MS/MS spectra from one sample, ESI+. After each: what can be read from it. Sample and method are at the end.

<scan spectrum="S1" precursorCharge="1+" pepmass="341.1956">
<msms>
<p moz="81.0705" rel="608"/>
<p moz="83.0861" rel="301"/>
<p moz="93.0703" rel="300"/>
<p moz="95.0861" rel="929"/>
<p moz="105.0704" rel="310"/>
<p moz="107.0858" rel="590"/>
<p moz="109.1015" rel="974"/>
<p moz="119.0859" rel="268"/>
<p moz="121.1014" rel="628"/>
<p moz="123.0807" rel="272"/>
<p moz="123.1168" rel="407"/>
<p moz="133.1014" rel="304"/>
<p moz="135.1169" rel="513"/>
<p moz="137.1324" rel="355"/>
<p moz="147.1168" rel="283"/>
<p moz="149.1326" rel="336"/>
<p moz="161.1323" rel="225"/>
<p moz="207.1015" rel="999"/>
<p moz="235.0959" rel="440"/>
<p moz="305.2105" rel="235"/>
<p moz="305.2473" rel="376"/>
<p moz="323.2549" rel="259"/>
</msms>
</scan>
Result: The ion is C18H29O6+. Retention time: 9.9 min.
Assigned peaks: 81.0705 C6H9+; 83.0861 C6H11+; 93.0703 C7H9+; 95.0861 C7H11+; 105.0704 C8H9+; 107.0858 C8H11+; 109.1015 C8H13+; 119.0859 C9H11+; 121.1014 C9H13+; 123.0807 C8H11O+; 123.1168 C9H15+; 133.1014 C10H13+; 135.1169 C10H15+; 137.1324 C10H17+; 147.1168 C11H15+; 149.1326 C11H17+; 161.1323 C12H17+; 207.1015 C12H15O3+

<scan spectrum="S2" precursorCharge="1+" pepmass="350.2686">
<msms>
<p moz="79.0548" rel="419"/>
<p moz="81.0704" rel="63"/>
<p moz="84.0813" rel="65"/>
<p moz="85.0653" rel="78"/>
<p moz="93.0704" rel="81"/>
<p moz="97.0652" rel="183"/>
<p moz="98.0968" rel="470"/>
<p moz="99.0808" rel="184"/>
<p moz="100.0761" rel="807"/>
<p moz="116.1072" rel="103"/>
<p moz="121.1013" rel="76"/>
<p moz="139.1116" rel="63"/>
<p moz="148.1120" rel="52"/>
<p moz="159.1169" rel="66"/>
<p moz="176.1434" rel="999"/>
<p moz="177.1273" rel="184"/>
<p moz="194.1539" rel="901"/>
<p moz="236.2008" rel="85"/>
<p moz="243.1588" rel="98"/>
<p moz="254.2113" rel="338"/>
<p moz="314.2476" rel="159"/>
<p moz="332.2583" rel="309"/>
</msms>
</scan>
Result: The ion is C21H36NO3+. Retention time: 9.9 min.
Assigned peaks: 79.0548 C6H7+; 81.0704 C6H9+; 84.0813 C5H10N+; 85.0653 C5H9O+; 93.0704 C7H9+; 97.0652 C6H9O+; 98.0968 C6H12N+; 99.0808 C6H11O+; 100.0761 C5H10NO+; 116.1072 C6H14NO+; 121.1013 C9H13+; 139.1116 C9H15O+; 148.1120 C10H14N+; 159.1169 C12H15+; 176.1434 C12H18N+; 177.1273 C12H17O+; 194.1539 C12H20NO+; 236.2008 C15H26NO+; 254.2113 C15H28NO2+; 314.2476 C21H32NO+; 332.2583 C21H34NO2+

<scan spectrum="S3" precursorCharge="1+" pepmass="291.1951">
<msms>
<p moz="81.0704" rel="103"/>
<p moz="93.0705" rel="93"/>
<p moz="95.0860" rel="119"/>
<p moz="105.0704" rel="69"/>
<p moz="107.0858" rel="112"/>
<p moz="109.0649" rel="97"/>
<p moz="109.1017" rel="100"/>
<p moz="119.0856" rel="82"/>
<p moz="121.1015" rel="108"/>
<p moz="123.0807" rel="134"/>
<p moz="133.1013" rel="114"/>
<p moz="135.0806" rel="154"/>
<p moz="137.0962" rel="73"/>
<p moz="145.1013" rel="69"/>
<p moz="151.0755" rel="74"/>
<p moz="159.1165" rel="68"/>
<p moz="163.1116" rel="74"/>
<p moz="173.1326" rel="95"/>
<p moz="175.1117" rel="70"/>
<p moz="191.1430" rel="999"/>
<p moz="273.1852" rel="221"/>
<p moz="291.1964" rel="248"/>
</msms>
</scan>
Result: The ion is C18H27O3+. Retention time: 9.9 min.
Assigned peaks: 81.0704 C6H9+; 93.0705 C7H9+; 95.0860 C7H11+; 105.0704 C8H9+; 107.0858 C8H11+; 109.0649 C7H9O+; 109.1017 C8H13+; 119.0856 C9H11+; 121.1015 C9H13+; 123.0807 C8H11O+; 133.1013 C10H13+; 135.0806 C9H11O+; 137.0962 C9H13O+; 145.1013 C11H13+; 151.0755 C9H11O2+; 159.1165 C12H15+; 163.1116 C11H15O+; 173.1326 C13H17+; 175.1117 C12H15O+; 191.1430 C13H19O+; 273.1852 C18H25O2+; 291.1964 C18H27O3+ (precursor)

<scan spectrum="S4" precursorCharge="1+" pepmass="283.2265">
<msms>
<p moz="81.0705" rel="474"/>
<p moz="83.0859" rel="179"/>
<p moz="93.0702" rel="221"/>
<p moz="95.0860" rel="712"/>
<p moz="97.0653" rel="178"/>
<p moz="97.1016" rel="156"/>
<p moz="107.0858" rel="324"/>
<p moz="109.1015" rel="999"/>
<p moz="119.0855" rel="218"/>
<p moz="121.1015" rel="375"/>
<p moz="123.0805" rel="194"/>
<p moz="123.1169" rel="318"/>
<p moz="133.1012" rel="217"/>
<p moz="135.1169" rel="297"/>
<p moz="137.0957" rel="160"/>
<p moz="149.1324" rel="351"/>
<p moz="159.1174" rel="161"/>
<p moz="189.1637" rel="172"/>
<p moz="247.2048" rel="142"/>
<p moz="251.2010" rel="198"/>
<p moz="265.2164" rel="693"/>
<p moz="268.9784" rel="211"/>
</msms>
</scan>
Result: The ion is C17H31O3+. Retention time: 10.0 min.
Assigned peaks: 81.0705 C6H9+; 83.0859 C6H11+; 93.0702 C7H9+; 95.0860 C7H11+; 97.0653 C6H9O+; 97.1016 C7H13+; 107.0858 C8H11+; 109.1015 C8H13+; 119.0855 C9H11+; 121.1015 C9H13+; 123.0805 C8H11O+; 123.1169 C9H15+; 133.1012 C10H13+; 135.1169 C10H15+; 137.0957 C9H13O+; 149.1324 C11H17+; 189.1637 C14H21+; 251.2010 C16H27O2+; 265.2164 C17H29O2+

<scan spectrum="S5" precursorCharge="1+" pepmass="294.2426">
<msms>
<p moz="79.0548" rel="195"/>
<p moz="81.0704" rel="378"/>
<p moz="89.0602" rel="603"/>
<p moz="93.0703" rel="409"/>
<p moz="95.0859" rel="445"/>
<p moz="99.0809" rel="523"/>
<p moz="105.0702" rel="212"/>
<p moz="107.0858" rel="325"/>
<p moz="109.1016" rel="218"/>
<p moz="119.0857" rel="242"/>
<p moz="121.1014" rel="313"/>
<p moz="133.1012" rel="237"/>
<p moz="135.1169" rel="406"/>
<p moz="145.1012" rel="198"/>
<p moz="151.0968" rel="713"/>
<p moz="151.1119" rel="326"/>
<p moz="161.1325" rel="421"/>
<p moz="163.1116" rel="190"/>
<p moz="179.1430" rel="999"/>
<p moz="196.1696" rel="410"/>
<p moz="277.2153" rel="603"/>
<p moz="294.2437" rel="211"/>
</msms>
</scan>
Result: The ion is C18H32NO2+. Retention time: 10.0 min.
Assigned peaks: 79.0548 C6H7+; 81.0704 C6H9+; 93.0703 C7H9+; 95.0859 C7H11+; 99.0809 C6H11O+; 105.0702 C8H9+; 107.0858 C8H11+; 109.1016 C8H13+; 119.0857 C9H11+; 121.1014 C9H13+; 133.1012 C10H13+; 135.1169 C10H15+; 145.1012 C11H13+; 151.1119 C10H15O+; 161.1325 C12H17+; 163.1116 C11H15O+; 179.1430 C12H19O+; 196.1696 C12H22NO+; 294.2437 C18H32NO2+ (precursor)

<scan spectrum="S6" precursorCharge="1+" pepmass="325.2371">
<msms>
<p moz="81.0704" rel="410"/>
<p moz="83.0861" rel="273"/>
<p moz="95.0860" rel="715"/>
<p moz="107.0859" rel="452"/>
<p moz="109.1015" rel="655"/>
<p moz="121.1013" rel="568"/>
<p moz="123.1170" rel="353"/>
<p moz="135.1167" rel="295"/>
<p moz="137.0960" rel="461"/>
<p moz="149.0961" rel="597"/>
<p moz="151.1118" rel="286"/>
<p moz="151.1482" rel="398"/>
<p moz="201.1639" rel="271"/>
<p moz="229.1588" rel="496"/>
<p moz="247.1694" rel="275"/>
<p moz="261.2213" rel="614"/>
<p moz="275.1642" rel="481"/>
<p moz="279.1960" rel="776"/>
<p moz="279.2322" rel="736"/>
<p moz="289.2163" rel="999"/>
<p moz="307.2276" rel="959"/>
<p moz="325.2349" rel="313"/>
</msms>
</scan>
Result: The ion is C19H33O4+. Retention time: 10.0 min.
Assigned peaks: 81.0704 C6H9+; 83.0861 C6H11+; 95.0860 C7H11+; 107.0859 C8H11+; 109.1015 C8H13+; 121.1013 C9H13+; 123.1170 C9H15+; 135.1167 C10H15+; 137.0960 C9H13O+; 149.0961 C10H13O+; 151.1118 C10H15O+; 151.1482 C11H19+; 229.1588 C16H21O+; 247.1694 C16H23O2+; 261.2213 C18H29O+; 279.1960 C17H27O3+; 279.2322 C18H31O2+; 289.2163 C19H29O2+; 307.2276 C19H31O3+; 325.2349 C19H33O4+ (precursor)

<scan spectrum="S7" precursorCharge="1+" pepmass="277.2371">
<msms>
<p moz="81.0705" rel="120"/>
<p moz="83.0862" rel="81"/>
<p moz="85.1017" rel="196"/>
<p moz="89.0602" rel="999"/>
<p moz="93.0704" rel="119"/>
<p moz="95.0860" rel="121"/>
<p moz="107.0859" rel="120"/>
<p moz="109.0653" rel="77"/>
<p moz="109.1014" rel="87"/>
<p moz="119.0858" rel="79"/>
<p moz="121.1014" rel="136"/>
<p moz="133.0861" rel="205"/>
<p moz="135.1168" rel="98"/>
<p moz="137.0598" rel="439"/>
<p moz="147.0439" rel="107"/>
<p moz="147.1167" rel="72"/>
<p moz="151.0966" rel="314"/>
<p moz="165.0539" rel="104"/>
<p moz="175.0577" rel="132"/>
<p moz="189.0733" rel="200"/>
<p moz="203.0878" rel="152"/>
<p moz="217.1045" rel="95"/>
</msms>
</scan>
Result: Likely formula C15H32O4 ([M+H]+, ion C15H33O4+). Retention time: 10.0 min.
Assigned peaks: 81.0705 C6H9+; 83.0862 C6H11+; 85.1017 C6H13+; 93.0704 C7H9+; 95.0860 C7H11+; 107.0859 C8H11+; 109.0653 C7H9O+; 109.1014 C8H13+; 119.0858 C9H11+; 121.1014 C9H13+; 135.1168 C10H15+; 147.1167 C11H15+; 151.0966 C6H15O4+
Candidates for C15H32O4 [M+H]+, with the chance of each: 2-[2-(2-nonoxyethoxy)ethoxy]ethanol, CCCCCCCCCOCCOCCOCCO: 44%; something else: 56%

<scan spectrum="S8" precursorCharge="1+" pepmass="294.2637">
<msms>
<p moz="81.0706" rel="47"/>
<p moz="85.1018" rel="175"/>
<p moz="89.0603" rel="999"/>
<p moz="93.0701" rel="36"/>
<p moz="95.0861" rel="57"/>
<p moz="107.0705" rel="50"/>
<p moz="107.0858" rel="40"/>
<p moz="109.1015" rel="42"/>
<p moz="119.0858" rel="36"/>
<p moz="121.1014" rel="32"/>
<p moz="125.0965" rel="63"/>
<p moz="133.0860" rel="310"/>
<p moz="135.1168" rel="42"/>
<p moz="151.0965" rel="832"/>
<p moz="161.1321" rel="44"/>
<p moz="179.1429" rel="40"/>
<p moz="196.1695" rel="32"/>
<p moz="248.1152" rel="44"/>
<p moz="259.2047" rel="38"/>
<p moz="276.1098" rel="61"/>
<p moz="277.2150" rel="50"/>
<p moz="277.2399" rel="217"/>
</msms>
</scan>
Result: Likely formula C15H32O4 ([M+NH4]+, ion C15H36NO4+). Retention time: 10.0 min.
Assigned peaks: 81.0706 C6H9+; 85.1018 C6H13+; 95.0861 C7H11+; 107.0705 C4H11O3+; 107.0858 C8H11+; 109.1015 C8H13+; 125.0965 C8H13O+; 135.1168 C10H15+; 151.0965 C6H15O4+; 161.1321 C12H17+
Candidates for C15H32O4 [M+NH4]+, with the chance of each: 2-[2-(2-nonoxyethoxy)ethoxy]ethanol, CCCCCCCCCOCCOCCOCCO: 45%; 2-[2-[2-(7-methyloctoxy)ethoxy]ethoxy]ethanol, CC(C)CCCCCCOCCOCCOCCO: 4%; something else: 51%

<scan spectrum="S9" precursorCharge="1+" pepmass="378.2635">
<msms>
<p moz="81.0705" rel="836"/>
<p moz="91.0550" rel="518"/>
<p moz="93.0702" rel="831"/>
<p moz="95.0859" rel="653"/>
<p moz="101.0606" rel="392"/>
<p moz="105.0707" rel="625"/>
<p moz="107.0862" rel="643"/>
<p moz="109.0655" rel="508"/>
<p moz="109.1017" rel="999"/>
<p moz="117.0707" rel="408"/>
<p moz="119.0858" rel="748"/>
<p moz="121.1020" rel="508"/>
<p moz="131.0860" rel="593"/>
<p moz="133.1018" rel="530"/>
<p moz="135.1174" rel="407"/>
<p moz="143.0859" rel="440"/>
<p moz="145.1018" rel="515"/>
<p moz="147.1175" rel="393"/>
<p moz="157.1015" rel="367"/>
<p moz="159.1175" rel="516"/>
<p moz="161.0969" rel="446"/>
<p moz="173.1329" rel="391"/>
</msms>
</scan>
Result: The ion is C22H36NO4+. Retention time: 10.0 min.
Assigned peaks: 81.0705 C6H9+; 91.0550 C7H7+; 93.0702 C7H9+; 95.0859 C7H11+; 101.0606 C5H9O2+; 105.0707 C8H9+; 107.0862 C8H11+; 109.0655 C7H9O+; 109.1017 C8H13+; 117.0707 C9H9+; 119.0858 C9H11+; 121.1020 C9H13+; 131.0860 C10H11+; 133.1018 C10H13+; 135.1174 C10H15+; 143.0859 C11H11+; 145.1018 C11H13+; 147.1175 C11H15+; 157.1015 C12H13+; 159.1175 C12H15+; 161.0969 C11H13O+; 173.1329 C13H17+
Candidates for C22H32O4 [M+NH4]+, with the chance of each: Iloprost, CC#CCC(C)C(O)C=CC1C(O)CC2CC(=CCCCC(=O)O)CC21: 44%; something else: 56%

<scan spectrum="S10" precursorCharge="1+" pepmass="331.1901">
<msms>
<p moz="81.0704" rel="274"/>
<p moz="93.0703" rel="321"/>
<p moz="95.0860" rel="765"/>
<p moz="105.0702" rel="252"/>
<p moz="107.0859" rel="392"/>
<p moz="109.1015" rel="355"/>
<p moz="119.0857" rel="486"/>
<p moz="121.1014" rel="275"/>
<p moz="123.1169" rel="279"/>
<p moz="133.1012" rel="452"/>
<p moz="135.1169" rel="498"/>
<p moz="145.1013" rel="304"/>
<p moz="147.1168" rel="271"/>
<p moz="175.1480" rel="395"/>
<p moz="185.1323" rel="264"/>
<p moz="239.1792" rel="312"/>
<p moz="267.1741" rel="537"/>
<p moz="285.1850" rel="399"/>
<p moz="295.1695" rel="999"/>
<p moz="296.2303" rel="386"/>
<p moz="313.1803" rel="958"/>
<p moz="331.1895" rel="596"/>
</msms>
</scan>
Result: The ion is C20H27O4+. Retention time: 10.0 min.
Assigned peaks: 81.0704 C6H9+; 93.0703 C7H9+; 95.0860 C7H11+; 105.0702 C8H9+; 107.0859 C8H11+; 109.1015 C8H13+; 119.0857 C9H11+; 121.1014 C9H13+; 123.1169 C9H15+; 133.1012 C10H13+; 135.1169 C10H15+; 145.1013 C11H13+; 147.1168 C11H15+; 175.1480 C13H19+; 185.1323 C14H17+; 239.1792 C18H23+; 267.1741 C19H23O+; 285.1850 C19H25O2+; 295.1695 C20H23O2+; 313.1803 C20H25O3+; 331.1895 C20H27O4+ (precursor)

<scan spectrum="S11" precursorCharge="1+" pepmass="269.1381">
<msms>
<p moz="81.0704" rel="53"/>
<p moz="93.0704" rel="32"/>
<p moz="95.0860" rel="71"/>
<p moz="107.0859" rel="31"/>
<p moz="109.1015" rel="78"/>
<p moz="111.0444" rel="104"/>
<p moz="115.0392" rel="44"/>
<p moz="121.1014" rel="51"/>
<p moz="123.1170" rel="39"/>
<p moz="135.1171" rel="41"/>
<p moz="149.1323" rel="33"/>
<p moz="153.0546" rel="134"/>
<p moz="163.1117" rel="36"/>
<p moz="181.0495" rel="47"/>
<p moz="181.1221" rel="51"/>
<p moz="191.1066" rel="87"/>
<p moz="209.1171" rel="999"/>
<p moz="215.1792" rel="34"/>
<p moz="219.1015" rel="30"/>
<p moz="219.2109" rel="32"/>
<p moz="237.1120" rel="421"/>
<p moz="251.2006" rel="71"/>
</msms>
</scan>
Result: The ion is C14H21O5+. Retention time: 10.1 min.
Assigned peaks: 81.0704 C6H9+; 95.0860 C7H11+; 109.1015 C8H13+; 111.0444 C6H7O2+; 115.0392 C5H7O3+; 121.1014 C9H13+; 135.1171 C10H15+; 153.0546 C8H9O3+; 181.0495 C9H9O4+; 181.1221 C11H17O2+; 191.1066 C12H15O2+; 209.1171 C12H17O3+; 237.1120 C13H17O4+

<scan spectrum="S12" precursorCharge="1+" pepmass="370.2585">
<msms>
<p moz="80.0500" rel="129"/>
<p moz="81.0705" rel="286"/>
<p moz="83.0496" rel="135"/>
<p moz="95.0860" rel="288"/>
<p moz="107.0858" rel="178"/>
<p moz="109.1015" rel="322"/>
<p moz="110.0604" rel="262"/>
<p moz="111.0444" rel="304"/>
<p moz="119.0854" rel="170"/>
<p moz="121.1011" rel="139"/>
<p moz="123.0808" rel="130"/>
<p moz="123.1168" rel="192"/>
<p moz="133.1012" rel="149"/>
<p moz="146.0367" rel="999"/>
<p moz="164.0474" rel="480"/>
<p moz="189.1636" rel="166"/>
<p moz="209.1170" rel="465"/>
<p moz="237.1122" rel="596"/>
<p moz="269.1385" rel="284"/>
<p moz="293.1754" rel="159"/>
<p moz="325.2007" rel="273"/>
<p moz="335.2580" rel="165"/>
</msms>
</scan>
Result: The ion is C20H36NO5+. Retention time: 10.1 min.
Assigned peaks: 81.0705 C6H9+; 83.0496 C5H7O+; 95.0860 C7H11+; 107.0858 C8H11+; 109.1015 C8H13+; 111.0444 C6H7O2+; 119.0854 C9H11+; 121.1011 C9H13+; 123.0808 C8H11O+; 123.1168 C9H15+; 133.1012 C10H13+; 146.0367 C9H6O2+•; 164.0474 C9H8O3+•; 189.1636 C14H21+; 209.1170 C12H17O3+; 269.1385 C14H21O5+; 293.1754 C17H25O4+; 325.2007 C18H29O5+

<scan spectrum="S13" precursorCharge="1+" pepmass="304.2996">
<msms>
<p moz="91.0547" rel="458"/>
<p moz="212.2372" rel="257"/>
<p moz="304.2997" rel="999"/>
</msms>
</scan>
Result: [M]+ of C21H38N: Benzododecinium, CCCCCCCCCCCC[N+](C)(C)Cc1ccccc1, or an isomer much like it. Retention time: 10.1 min.
Assigned peaks: 91.0547 C7H7+; 212.2372 C14H30N+; 304.2997 C21H38N+ (precursor)
Candidates for C21H38N [M]+, with the chance of each: Benzododecinium, CCCCCCCCCCCC[N+](C)(C)Cc1ccccc1: 97%; something else: 3%

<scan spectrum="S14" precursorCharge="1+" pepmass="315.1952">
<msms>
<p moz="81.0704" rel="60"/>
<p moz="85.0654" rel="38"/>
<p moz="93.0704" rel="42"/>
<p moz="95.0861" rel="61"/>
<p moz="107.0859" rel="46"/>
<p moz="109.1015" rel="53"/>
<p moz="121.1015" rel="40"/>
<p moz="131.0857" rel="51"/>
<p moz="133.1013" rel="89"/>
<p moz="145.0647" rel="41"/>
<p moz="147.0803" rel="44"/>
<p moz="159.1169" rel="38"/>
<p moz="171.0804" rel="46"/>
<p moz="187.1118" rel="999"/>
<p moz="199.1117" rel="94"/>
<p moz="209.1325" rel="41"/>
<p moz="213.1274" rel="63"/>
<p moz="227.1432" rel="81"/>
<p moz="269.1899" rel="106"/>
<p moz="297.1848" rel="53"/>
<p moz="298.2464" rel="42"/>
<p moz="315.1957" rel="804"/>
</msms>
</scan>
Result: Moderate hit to 1,4a-dimethyl-9-oxo-7-propan-2-yl-3,4,10,10a-tetrahydro-2H-phenanthrene-1-carboxylic acid, CC(C)c1ccc2c(c1)C(=O)CC1C(C)(C(=O)O)CCCC21C; C20H26O3 as [M+H]+. The formula is firmer than the structure. Retention time: 10.1 min.
Assigned peaks: 81.0704 C6H9+; 107.0859 C8H11+; 109.1015 C8H13+; 131.0857 C10H11+; 133.1013 C10H13+; 145.0647 C10H9O+; 147.0803 C10H11O+; 159.1169 C12H15+; 171.0804 C12H11O+; 187.1118 C13H15O+; 199.1117 C14H15O+; 209.1325 C16H17+; 213.1274 C15H17O+; 227.1432 C16H19O+; 269.1899 C19H25O+; 315.1957 C20H27O3+ (precursor)

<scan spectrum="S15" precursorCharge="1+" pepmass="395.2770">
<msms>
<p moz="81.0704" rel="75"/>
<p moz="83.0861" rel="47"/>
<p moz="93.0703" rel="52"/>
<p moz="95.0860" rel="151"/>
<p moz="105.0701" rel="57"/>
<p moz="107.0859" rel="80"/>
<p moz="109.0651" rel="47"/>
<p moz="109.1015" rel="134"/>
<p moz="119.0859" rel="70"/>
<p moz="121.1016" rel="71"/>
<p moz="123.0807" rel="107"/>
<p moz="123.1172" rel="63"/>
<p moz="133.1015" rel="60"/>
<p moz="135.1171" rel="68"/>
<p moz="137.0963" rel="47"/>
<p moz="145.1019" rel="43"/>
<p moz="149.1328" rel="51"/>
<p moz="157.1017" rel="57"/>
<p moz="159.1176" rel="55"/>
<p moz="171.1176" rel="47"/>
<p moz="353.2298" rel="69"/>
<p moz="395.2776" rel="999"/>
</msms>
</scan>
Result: Likely formula C23H38O5 ([M+H]+, ion C23H39O5+). Retention time: 10.2 min.
Assigned peaks: 81.0704 C6H9+; 83.0861 C6H11+; 93.0703 C7H9+; 95.0860 C7H11+; 105.0701 C8H9+; 107.0859 C8H11+; 109.0651 C7H9O+; 109.1015 C8H13+; 119.0859 C9H11+; 121.1016 C9H13+; 123.0807 C8H11O+; 123.1172 C9H15+; 133.1015 C10H13+; 135.1171 C10H15+; 137.0963 C9H13O+; 145.1019 C11H13+; 149.1328 C11H17+; 157.1017 C12H13+; 159.1176 C12H15+; 171.1176 C13H15+; 395.2776 C23H39O5+ (precursor)
Candidates for C23H38O5 [M+H]+, with the chance of each: tylactone, CCC1CC(C)C(=O)C=CC(C)=CC(C)C(CC)OC(=O)CC(O)C(C)C1O: 10%; something else: 90%

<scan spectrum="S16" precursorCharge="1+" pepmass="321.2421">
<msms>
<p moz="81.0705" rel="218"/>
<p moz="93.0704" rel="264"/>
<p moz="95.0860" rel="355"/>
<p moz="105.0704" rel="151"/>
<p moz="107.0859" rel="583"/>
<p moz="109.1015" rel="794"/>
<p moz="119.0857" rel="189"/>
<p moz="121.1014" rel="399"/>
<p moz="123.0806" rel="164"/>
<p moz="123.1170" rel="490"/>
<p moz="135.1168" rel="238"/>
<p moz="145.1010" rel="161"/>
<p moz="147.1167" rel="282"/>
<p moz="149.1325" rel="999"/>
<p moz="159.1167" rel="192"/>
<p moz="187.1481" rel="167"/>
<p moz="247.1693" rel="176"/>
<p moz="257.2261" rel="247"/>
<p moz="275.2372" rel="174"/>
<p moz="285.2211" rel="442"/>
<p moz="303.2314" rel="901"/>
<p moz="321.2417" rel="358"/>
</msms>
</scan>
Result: The ion is C20H33O3+. Retention time: 10.2 min.
Assigned peaks: 81.0705 C6H9+; 93.0704 C7H9+; 95.0860 C7H11+; 105.0704 C8H9+; 107.0859 C8H11+; 109.1015 C8H13+; 119.0857 C9H11+; 121.1014 C9H13+; 123.0806 C8H11O+; 123.1170 C9H15+; 135.1168 C10H15+; 145.1010 C11H13+; 147.1167 C11H15+; 149.1325 C11H17+; 159.1167 C12H15+; 187.1481 C14H19+; 247.1693 C16H23O2+; 257.2261 C19H29+; 275.2372 C19H31O+; 285.2211 C20H29O+; 303.2314 C20H31O2+; 321.2417 C20H33O3+ (precursor)

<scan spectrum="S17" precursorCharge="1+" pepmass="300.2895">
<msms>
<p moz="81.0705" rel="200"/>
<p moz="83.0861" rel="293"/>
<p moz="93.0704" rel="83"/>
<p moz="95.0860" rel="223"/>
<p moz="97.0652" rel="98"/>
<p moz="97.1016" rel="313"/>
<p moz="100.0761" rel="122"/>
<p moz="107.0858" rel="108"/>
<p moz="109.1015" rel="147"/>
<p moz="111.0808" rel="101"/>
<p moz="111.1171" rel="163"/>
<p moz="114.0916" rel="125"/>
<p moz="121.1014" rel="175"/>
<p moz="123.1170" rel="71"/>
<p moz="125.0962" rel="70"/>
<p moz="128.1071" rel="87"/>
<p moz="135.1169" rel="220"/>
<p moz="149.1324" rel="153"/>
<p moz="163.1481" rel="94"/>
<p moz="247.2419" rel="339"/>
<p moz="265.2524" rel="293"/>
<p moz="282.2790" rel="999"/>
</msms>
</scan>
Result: The ion is C18H38NO2+. Retention time: 10.2 min.
Assigned peaks: 81.0705 C6H9+; 83.0861 C6H11+; 93.0704 C7H9+; 95.0860 C7H11+; 97.0652 C6H9O+; 97.1016 C7H13+; 100.0761 C5H10NO+; 107.0858 C8H11+; 109.1015 C8H13+; 111.0808 C7H11O+; 111.1171 C8H15+; 114.0916 C6H12NO+; 121.1014 C9H13+; 123.1170 C9H15+; 125.0962 C8H13O+; 128.1071 C7H14NO+; 135.1169 C10H15+; 149.1324 C11H17+; 163.1481 C12H19+; 247.2419 C18H31+; 265.2524 C18H33O+; 282.2790 C18H36NO+

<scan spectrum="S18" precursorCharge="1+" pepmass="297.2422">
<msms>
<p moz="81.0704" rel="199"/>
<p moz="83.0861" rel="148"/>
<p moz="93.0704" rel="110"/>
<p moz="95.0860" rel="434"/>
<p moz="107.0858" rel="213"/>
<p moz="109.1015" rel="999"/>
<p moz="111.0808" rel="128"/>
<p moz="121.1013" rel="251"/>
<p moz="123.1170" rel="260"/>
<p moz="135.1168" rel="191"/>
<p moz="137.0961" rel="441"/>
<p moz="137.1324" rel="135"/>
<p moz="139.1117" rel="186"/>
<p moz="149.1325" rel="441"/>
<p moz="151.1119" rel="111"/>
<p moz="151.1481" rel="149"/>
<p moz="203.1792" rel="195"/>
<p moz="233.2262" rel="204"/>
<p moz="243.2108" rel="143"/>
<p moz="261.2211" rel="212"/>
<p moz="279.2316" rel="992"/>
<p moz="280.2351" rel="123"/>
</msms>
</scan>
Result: Likely formula C18H32O3 ([M+H]+, ion C18H33O3+). Retention time: 10.2 min.
Assigned peaks: 81.0704 C6H9+; 83.0861 C6H11+; 93.0704 C7H9+; 95.0860 C7H11+; 107.0858 C8H11+; 109.1015 C8H13+; 111.0808 C7H11O+; 121.1013 C9H13+; 123.1170 C9H15+; 135.1168 C10H15+; 137.0961 C9H13O+; 137.1324 C10H17+; 139.1117 C9H15O+; 149.1325 C11H17+; 151.1119 C10H15O+; 151.1481 C11H19+; 203.1792 C15H23+; 233.2262 C17H29+; 243.2108 C18H27+; 261.2211 C18H29O+; 279.2316 C18H31O2+

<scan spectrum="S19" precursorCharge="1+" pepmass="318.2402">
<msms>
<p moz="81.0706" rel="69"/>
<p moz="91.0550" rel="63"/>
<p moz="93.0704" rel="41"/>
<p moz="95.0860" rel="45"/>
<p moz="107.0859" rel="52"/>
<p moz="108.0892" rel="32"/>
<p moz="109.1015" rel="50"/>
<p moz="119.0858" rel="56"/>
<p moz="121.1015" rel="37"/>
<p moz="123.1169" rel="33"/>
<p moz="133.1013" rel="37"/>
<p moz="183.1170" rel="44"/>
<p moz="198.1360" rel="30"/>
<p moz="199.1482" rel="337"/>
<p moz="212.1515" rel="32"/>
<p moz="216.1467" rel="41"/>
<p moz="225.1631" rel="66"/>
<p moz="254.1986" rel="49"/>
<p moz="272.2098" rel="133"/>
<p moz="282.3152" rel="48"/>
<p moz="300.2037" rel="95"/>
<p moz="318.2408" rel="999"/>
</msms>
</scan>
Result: The ion is C18H33NNaO2+. Another ion of the same compound would help confirm this. Retention time: 10.2 min.
Assigned peaks: 81.0706 C6H9+; 91.0550 C7H7+; 93.0704 C7H9+; 95.0860 C7H11+; 107.0859 C8H11+; 109.1015 C8H13+; 119.0858 C9H11+; 121.1015 C9H13+; 123.1169 C9H15+; 133.1013 C10H13+; 199.1482 C15H19+; 318.2408 C18H33NNaO2+ (precursor)

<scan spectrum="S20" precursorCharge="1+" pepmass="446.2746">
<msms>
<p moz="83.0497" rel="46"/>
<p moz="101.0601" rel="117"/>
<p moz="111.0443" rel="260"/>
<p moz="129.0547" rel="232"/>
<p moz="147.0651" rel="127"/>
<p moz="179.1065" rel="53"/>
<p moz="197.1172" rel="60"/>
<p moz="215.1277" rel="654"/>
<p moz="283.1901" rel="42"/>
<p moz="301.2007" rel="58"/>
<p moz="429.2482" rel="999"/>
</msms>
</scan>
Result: The ion is C22H40NO8+. Retention time: 10.2 min.
Assigned peaks: 83.0497 C5H7O+; 101.0601 C5H9O2+; 111.0443 C6H7O2+; 129.0547 C6H9O3+; 147.0651 C6H11O4+; 179.1065 C11H15O2+; 197.1172 C11H17O3+; 215.1277 C11H19O4+; 283.1901 C16H27O4+; 301.2007 C16H29O5+; 429.2482 C22H37O8+

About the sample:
Source given for the study: environmental samples
Acquired on: Q Exactive
Preparation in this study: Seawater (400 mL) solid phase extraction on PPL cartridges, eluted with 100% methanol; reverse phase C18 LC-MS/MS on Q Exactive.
Setting: nearshore
Method: C18 reverse phase, Q Exactive
Material: seawater dissolved organic matter
Depth (m): 14
Extract: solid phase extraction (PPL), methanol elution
Project: DOM samples from Aruba 2019
Keywords: dissolved organic matter
